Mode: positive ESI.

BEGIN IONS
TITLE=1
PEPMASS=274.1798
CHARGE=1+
105.0701 1 C8H9+ (loss of C9H15NO2)
143.0856 1 C11H11+ (loss of C6H13NO2)
185.1319 5 C14H17+ (loss of C3H7NO2)
187.1479 3 C14H19+ (loss of C3H5NO2)
194.1185 1
213.1273 9 C15H17O+ (loss of C2H7NO)
218.1181 1 C13H16NO2+ (loss of C4H8)
232.1345 1
246.1850 10 C16H24NO+ (loss of CO)
256.1691 8 C17H22NO+ (loss of H2O)
259.1121 1
259.1473 1
272.1670 1
274.1799 100 C17H24NO2+ (precursor)
END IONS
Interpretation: The ion is C17H24NO2+. (p = 0.99). RT = 15.4 min.
Chance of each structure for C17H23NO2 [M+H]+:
- C=C1CCCC2(C)C=C3C(=C(C)C(=O)N3CCO)CC12: 0.13
- something else: 0.87

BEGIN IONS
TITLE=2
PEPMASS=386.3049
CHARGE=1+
72.0805 100 C4H10N+
81.0698 8 C6H9+
91.0543 13 C7H7+
93.0700 10 C7H9+
95.0857 9 C7H11+
105.0694 19 C8H9+
107.0855 8 C8H11+
117.0700 10 C9H9+
118.0862 12 C5H12NO2+
119.0856 13 C9H11+
131.0855 17 C10H11+
133.1013 9 C10H13+
143.0859 9 C11H11+
145.1013 17 C11H13+
159.1168 15 C12H15+
161.1326 8 C12H17+
171.1166 8 C13H15+
173.1323 8 C13H17+
269.2276 8
280.0614 11
384.0025 8
386.3045 25 C25H40NO2+ (precursor)
END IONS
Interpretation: The ion is C25H40NO2+. (p = 0.96). RT = 15.9 min

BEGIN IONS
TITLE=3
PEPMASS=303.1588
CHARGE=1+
149.0957 16 C10H13O+ (loss of C8H10O3)
157.1004 18 C12H13+ (loss of C6H10O4)
159.0798 20 C11H11O+ (loss of C7H12O3)
161.0955 16 C11H13O+ (loss of C7H10O3)
175.1110 16 C12H15O+ (loss of C6H8O3)
177.0907 26 C11H13O2+ (loss of C7H10O2)
197.0963 23 C14H13O+ (loss of C4H10O3)
199.1117 17 C14H15O+ (loss of C4H8O3)
203.1063 16 C13H15O2+ (loss of C5H8O2)
215.1437 20 C15H19O+ (loss of C3H4O3)
219.1014 27 C13H15O3+ (loss of C5H8O)
224.0534 17
225.1264 24 C16H17O+ (loss of C2H6O3)
231.1178 20
243.1368 44 C16H19O2+ (loss of C2H4O2)
257.1535 24 C17H21O2+ (loss of CH2O2)
261.1478 53 C16H21O3+ (loss of C2H2O)
267.1741 16
275.1074 16
285.1494 28 C18H21O3+ (loss of H2O)
285.1862 31
303.1602 100 C18H23O4+ (precursor)
END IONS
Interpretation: The ion is C18H23O4+. (p = 0.99). RT = 13.5 min

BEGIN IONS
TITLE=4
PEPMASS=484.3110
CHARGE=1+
59.0489 35 C3H7O+
73.0645 78 C4H9O+
85.0650 3
87.0439 11 C4H7O2+
103.0750 12 C5H11O2+
117.0907 6 C6H13O2+
131.0701 85 C6H11O3+
145.0858 100 C7H13O3+
END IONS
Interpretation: Ion C22H46NO10+, likely [M+NH4]+ of C22H42O10; structure open. (p = 0.91). RT = 14.0 min

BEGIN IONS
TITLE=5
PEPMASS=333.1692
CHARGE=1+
69.0697 4 C5H9+
85.0648 3
105.0331 7 C7H5O+
107.0855 4
119.0856 3
131.0492 5 C9H7O+
135.0805 3
145.1013 3
157.1013 3
159.0441 100 C10H7O2+ (loss of C9H18O3)
171.1163 3
173.0962 11 C12H13O+ (loss of C7H12O4)
177.0899 3
185.1325 3
201.0912 12 C13H13O2+ (loss of C6H12O3)
219.1014 16 C13H15O3+ (loss of C6H10O2)
231.1019 3
247.0951 7
273.1481 5 C17H21O3+ (loss of C2H4O2)
287.1649 7 C18H23O3+ (loss of CH2O2)
315.1987 3
333.1698 10 C19H25O5+ (precursor)
END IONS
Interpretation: The ion is C19H25O5+. (p = 0.98). RT = 13.3 min

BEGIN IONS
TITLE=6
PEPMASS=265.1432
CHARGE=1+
122.0713 5
123.0790 3
163.1114 3
191.1067 100 C12H15O2+ (loss of C3H6O2)
205.1223 6 C13H17O2+ (loss of C2H4O2)
220.0909 2
233.1169 2
END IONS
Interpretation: The ion is C15H21O4+. (p = 1.00). RT = 15.9 min

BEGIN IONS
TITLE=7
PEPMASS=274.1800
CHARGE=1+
143.0867 1
145.1027 1
157.1014 1
185.1326 7 C14H17+ (loss of C3H7NO2)
187.1479 1 C14H19+ (loss of C3H5NO2)
190.0870 1
200.1084 1
213.1275 3 C15H17O+ (loss of C2H7NO)
214.1246 1
228.1398 1
228.1777 1
231.1268 1
232.1335 1 C14H18NO2+ (loss of C3H6)
246.1848 2 C16H24NO+ (loss of CO)
256.1333 1
256.1438 1
256.1699 21 C17H22NO+ (loss of H2O)
259.1136 1
274.1805 100 C17H24NO2+ (precursor)
END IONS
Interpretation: The ion is C17H24NO2+. (p = 0.99). RT = 13.7 min.
Chance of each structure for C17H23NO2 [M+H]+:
- C=C1CCCC2(C)C=C3C(=C(C)C(=O)N3CCO)CC12: 0.25
- something else: 0.75

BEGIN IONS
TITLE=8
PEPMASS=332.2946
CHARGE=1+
81.0697 13 C6H9+
91.0541 10 C7H7+
93.0698 9 C7H9+
95.0853 14 C7H11+
105.0697 8 C8H9+
107.0855 8 C8H11+
109.1011 11 C8H13+
119.0856 11 C9H11+
121.1010 13 C9H13+
131.0851 9 C10H11+
133.1011 15 C10H13+ (loss of C12H25NO)
135.1169 10 C10H15+ (loss of C12H23NO)
145.1014 10 C11H13+ (loss of C11H25NO)
147.1169 10 C11H15+ (loss of C11H23NO)
149.1325 8 C11H17+ (loss of C11H21NO)
159.1169 11 C12H15+ (loss of C10H23NO)
161.1321 9 C12H17+ (loss of C10H21NO)
173.1322 9 C13H17+ (loss of C9H21NO)
201.1638 7 C15H21+ (loss of C7H17NO)
297.2579 13 C22H33+ (loss of H2O + NH3)
314.2842 38 C22H36N+ (loss of H2O)
332.2943 100 C22H38NO+ (precursor)
END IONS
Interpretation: The ion is C22H38NO+. (p = 1.00). RT = 15.0 min

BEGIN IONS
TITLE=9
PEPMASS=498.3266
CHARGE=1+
73.0646 96 C4H9O+
85.0643 2
87.0439 14 C4H7O2+
145.0859 100 C7H13O3+
END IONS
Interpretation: Ion C23H48NO10+, likely [M+NH4]+ of C23H44O10; structure open. Class: Carboxylic acids and derivatives. (p = 0.91). RT = 17.0 min

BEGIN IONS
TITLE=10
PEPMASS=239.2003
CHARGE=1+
57.0697 12 C4H9+ (loss of C11H18O2)
89.0595 5
121.1010 10 C9H13+ (loss of C6H14O2)
123.0805 6 C8H11O+ (loss of C7H16O)
123.1168 18 C9H15+ (loss of C6H12O2)
125.0958 6 C8H13O+ (loss of C7H14O)
137.0962 50 C9H13O+ (loss of C6H14O)
137.1324 18 C10H17+ (loss of C5H10O2)
139.1118 85 C9H15O+ (loss of C6H12O)
151.1117 14 C10H15O+ (loss of C5H12O)
165.1275 100 C11H17O+ (loss of C4H10O)
183.1167 7
183.1384 15 C11H19O2+ (loss of C4H8)
195.1167 4
195.1744 34 C13H23O+ (loss of C2H4O)
197.1318 7
208.0877 6
209.0973 4
211.1118 6
211.1496 4
221.1899 17 C15H25O+ (loss of H2O)
239.2016 13 C15H27O2+ (precursor)
END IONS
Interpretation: The ion is C15H27O2+. (p = 1.00). RT = 16.8 min

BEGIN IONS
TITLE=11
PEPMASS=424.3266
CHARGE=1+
50.9648 5
57.0333 97 C3H5O+
59.0489 37 C3H7O+
69.0697 8 C5H9+
75.0439 8 C3H7O2+
81.0696 18 C6H9+
86.0964 12
93.0701 5 C7H9+
97.0647 20 C6H9O+
99.0802 47 C6H11O+
101.0965 7 C6H13O+
115.0752 85 C6H11O2+
117.0908 20 C6H13O2+
120.0809 7
131.0854 5 C10H11+
136.0758 22
141.1388 5
157.1222 100 C9H17O2+
175.2109 5
213.1289 5
249.1609 9
418.3440 7
END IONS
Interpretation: The ion is C21H46NO7+. (p = 1.00). RT = 15.1 min

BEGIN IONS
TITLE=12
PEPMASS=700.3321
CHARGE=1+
72.0804 10 C4H10N+
86.0962 14 C5H12N+
120.0806 51 C8H10N+
136.0755 100 C8H10NO+
141.1021 56 C7H13N2O+
150.0548 8 C8H8NO2+
169.0972 16 C8H13N2O2+
178.0498 23 C9H8NO3+
188.1436 12 C13H18N+
206.1176 18 C12H16NO2+
218.1174 19 C13H16NO2+
235.1438 65 C13H19N2O2+
260.0910 16 C14H14NO4+
263.1389 59 C14H19N2O3+
277.1181 16 C14H17N2O4+
283.1440 55 C17H19N2O2+
291.1334 46 C15H19N2O4+
311.1402 9
317.1889 10 C23H25O+
345.1793 14
351.2057 19 C22H27N2O2+
362.2055 10
END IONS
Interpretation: Ion C38H46N5O8+, likely [M+H]+ of C38H45N5O8; structure open. (p = 0.98). RT = 14.4 min

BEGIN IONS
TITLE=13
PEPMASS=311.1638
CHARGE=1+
209.1318 2
227.1185 10
237.1273 100 C17H17O+ (loss of C3H6O2)
251.1430 5 C18H19O+ (loss of C2H4O2)
253.1601 2
279.1378 15 C19H19O2+ (loss of CH4O)
296.1416 6
311.1651 10 C20H23O3+ (precursor)
END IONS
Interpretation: The ion is C20H23O3+. (p = 1.00). RT = 16.1 min

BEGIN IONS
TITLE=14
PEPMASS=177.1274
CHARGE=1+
59.0490 6 C3H7O+ (loss of C9H10)
91.0540 2 C7H7+ (loss of C5H10O)
93.0698 1 C7H9+ (loss of C5H8O)
95.0853 1
105.0700 1 C8H9+ (loss of C4H8O)
107.0856 2 C8H11+ (loss of C4H6O)
117.0699 2 C9H9+ (loss of C3H8O)
119.0855 3 C9H11+ (loss of C3H6O)
121.0646 1 C8H9O+ (loss of C4H8)
121.1011 2 C9H13+ (loss of C3H4O)
131.0856 8 C10H11+ (loss of C2H6O)
133.1013 1 C10H13+ (loss of C2H4O)
135.0807 2 C9H11O+ (loss of C3H6)
135.1169 1 C10H15+ (loss of C2H2O)
149.0602 1
149.0962 8 C10H13O+ (loss of C2H4)
149.1323 1 C11H17+ (loss of CO)
159.0807 2
159.1169 18 C12H15+ (loss of H2O)
162.1044 1
177.1275 100 C12H17O+ (precursor)
END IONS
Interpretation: The ion is C12H17O+. (p = 1.00). RT = 15.8 min

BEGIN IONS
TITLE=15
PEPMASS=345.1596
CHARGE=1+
91.0556 4
163.0497 1
167.0857 1
225.1032 1
235.0867 7 C15H11N2O+ (loss of C7H10O)
236.0946 3
237.1023 1
239.0821 3 C14H11N2O2+ (loss of C8H10)
249.1025 8 C16H13N2O+ (loss of C6H8O)
253.0974 22 C15H13N2O2+ (loss of C7H8)
254.1052 33 C15H14N2O2+•
267.1141 2
327.1495 11 C22H19N2O+ (loss of H2O)
330.2062 1
345.1599 100 C22H21N2O2+ (precursor)
END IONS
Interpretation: Ion C22H21N2O2+, likely [M+H]+ of C22H20N2O2; structure open. (p = 0.90). RT = 14.2 min

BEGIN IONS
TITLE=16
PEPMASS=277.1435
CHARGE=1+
111.0801 3
147.0801 2
161.0597 12 C10H9O2+ (loss of C6H12O2)
171.1167 3
173.0961 3
175.1116 9 C12H15O+ (loss of C4H6O3)
189.1274 4
193.0495 100 C10H9O4+ (loss of C6H12)
193.0838 6
199.1118 8 C14H15O+ (loss of C2H6O3)
207.1013 3
217.1222 46 C14H17O2+ (loss of C2H4O2)
231.1377 2
235.1326 4
245.1169 3
249.1280 2
259.1320 5 C16H19O3+ (loss of H2O)
277.1425 34 C16H21O4+ (precursor)
END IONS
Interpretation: The ion is C16H21O4+. (p = 0.98). RT = 13.9 min

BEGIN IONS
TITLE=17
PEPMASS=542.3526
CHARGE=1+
59.0489 39 C3H7O+
73.0646 47 C4H9O+
85.0649 3
87.0441 5 C4H7O2+
103.0751 15 C5H11O2+
117.0913 6 C6H13O2+
131.0702 100 C6H11O3+
133.1008 3
145.0859 52 C7H13O3+
173.1170 2
264.2693 3
301.8516 2
303.0395 2
END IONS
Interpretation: Ion C25H52NO11+, likely [M+NH4]+ of C25H48O11; structure open. (p = 0.95). RT = 15.5 min

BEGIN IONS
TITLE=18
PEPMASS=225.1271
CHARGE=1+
155.0847 2
169.1009 9 C13H13+ (loss of C3H4O)
177.0691 2
182.1082 2
183.0803 1
183.1169 4 C14H15+ (loss of C2H2O)
192.0931 33 C15H12+•
195.1167 14 C15H15+ (loss of CH2O)
196.0603 2
197.0636 3
197.0961 2
197.1323 12 C15H17+ (loss of CO)
200.0623 2
201.0690 1
205.0647 6
207.1166 62 C16H15+ (loss of H2O)
210.1039 12 C15H14O+•
213.0694 2
219.0802 6
225.1272 100 C16H17O+ (precursor)
END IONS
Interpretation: The ion is C16H17O+. (p = 0.99). RT = 16.0 min

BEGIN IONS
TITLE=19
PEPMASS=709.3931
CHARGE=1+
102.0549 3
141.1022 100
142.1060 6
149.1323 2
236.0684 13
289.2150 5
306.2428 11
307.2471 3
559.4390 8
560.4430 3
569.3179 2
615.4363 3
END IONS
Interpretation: No annotation. RT = 13.2 min

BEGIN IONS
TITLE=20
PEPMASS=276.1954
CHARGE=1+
140.0705 1 C7H10NO2+ (loss of C10H16)
180.1014 1 C10H14NO2+ (loss of C7H12)
187.1482 2 C14H19+ (loss of C3H7NO2)
188.1066 1 C12H14NO+ (loss of C5H12O)
189.1635 1 C14H21+ (loss of C3H5NO2)
192.1020 3 C11H14NO2+ (loss of C6H12)
194.1175 1 C11H16NO2+ (loss of C6H10)
206.1175 4 C12H16NO2+ (loss of C5H10)
207.1255 1
215.1432 6 C15H19O+ (loss of C2H7NO)
216.1374 1 C14H18NO+ (loss of C3H8O)
220.1334 1 C13H18NO2+ (loss of C4H8)
230.1906 1 C16H24N+ (loss of CH2O2)
233.1397 1
234.1487 2 C14H20NO2+ (loss of C3H6)
248.2010 3 C16H26NO+ (loss of CO)
258.1852 13 C17H24NO+ (loss of H2O)
276.1957 100 C17H26NO2+ (precursor)
END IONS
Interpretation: The ion is C17H26NO2+. (p = 1.00). RT = 14.1 min

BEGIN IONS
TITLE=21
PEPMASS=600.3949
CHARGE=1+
59.0489 32 C3H7O+
61.9848 3
63.9171 3
73.0646 85 C4H9O+
85.0646 4
87.0437 14 C4H7O2+
99.0799 4
103.0752 11 C5H11O2+
110.9620 3
115.0753 5 C6H11O2+
117.0913 6 C6H13O2+
131.0701 67 C6H11O3+
145.0858 100 C7H13O3+
150.9324 3
170.7991 4
272.1636 3
END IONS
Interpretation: Ion C28H58NO12+, likely [M+NH4]+ of C28H54O12; structure open. (p = 0.98). RT = 16.7 min

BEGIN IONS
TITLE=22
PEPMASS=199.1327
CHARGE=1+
125.0597 12 C7H9O2+ (loss of C4H10O)
153.1274 4
181.1223 100 C11H17O2+ (loss of H2O)
187.0541 3
193.0648 3
199.1329 10 C11H19O3+ (precursor)
END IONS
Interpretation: The ion is C11H19O3+. (p = 1.00). RT = 16.1 min

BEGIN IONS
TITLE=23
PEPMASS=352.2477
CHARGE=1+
93.0699 46 C7H9+
95.0857 33 C7H11+
109.1014 20 C8H13+
116.0706 24 C5H10NO2+
121.1014 17 C9H13+
122.0704 13
133.1013 20 C10H13+
167.9935 16
187.1485 15 C14H19+ (loss of C6H15NO4)
239.1802 16 C18H23+ (loss of C2H11NO4)
257.1913 30
274.2156 61 C18H28NO+ (loss of C2H6O3)
292.2273 37 C18H30NO2+ (loss of C2H4O2)
316.2298 28
334.0057 18
334.2384 100 C20H32NO3+ (loss of H2O)
END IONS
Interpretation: The ion is C20H34NO4+. (p = 0.99). RT = 13.3 min

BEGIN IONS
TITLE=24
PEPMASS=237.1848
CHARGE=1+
57.0697 8 C4H9+ (loss of C11H16O2)
111.0802 4 C7H11O+ (loss of C8H14O)
121.1008 3
125.0596 10 C7H9O2+ (loss of C8H16)
127.0752 4
135.1168 5 C10H15+ (loss of C5H10O2)
139.0754 7 C8H11O2+ (loss of C7H14)
153.0912 4 C9H13O2+ (loss of C6H12)
153.1275 4 C10H17O+ (loss of C5H8O)
159.1172 4
163.1116 4 C11H15O+ (loss of C4H10O)
167.1432 4 C11H19O+ (loss of C4H6O)
177.1274 5 C12H17O+ (loss of C3H8O)
181.1222 100 C11H17O2+ (loss of C4H8)
195.1164 6
195.1375 10 C12H19O2+ (loss of C3H6)
209.0961 5
209.1323 5
209.1896 9 C14H25O+ (loss of CO)
219.1378 5
222.1041 5
237.1851 30 C15H25O2+ (precursor)
END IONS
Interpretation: Ion C15H25O2+, likely [M+H]+ of C15H24O2; structure open. (p = 0.92). RT = 16.1 min

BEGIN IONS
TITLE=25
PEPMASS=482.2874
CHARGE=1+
57.0332 6 C3H5O+
58.0649 93 C3H8N+
61.0283 3
76.0754 12 C3H10NO+
95.0852 3
117.0544 100 C5H9O3+
156.0414 3
183.1733 3
327.2525 5 C19H35O4+ (loss of C3H10NO4P)
END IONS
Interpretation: Ion C22H45NO8P+, likely [M+H]+ of C22H44NO8P; structure open. (p = 0.91). RT = 15.6 min

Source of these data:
Source given for the study: environmental samples
Instrument: Q Exactive
Preparation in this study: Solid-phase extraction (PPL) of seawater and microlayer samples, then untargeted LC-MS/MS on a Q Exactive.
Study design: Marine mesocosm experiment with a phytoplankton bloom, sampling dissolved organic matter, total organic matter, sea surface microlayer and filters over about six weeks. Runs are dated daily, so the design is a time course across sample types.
Extract: solid-phase extraction (PPL)
Setting: seaspray mesocosm
Material: total organic matter
Title: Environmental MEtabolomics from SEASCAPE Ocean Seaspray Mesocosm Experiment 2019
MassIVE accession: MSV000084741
